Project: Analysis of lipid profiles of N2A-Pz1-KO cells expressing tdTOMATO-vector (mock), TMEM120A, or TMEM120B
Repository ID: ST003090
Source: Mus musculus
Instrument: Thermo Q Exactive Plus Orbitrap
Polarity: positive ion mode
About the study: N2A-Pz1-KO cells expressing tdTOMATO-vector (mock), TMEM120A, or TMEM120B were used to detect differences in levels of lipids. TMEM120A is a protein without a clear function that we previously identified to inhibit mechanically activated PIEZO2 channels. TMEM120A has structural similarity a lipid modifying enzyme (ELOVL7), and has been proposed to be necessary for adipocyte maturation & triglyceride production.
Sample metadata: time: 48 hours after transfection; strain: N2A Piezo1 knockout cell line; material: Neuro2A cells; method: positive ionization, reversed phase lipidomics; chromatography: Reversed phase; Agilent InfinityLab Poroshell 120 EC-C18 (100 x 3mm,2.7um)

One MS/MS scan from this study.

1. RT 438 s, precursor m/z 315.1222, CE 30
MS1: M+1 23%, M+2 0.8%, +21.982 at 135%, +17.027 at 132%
149.0596|100% (C9H9O2+)
105.0338|15% (C7H5O+)

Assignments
1 (315.1222): The ion is C18H19O5+.
Candidates for C18H18O5 [M+H]+, with the chance of each: Diethylene glycol dibenzoate, O=C(OCCOCCOC(=O)c1ccccc1)c1ccccc1, p=0.19; something else, p=0.81
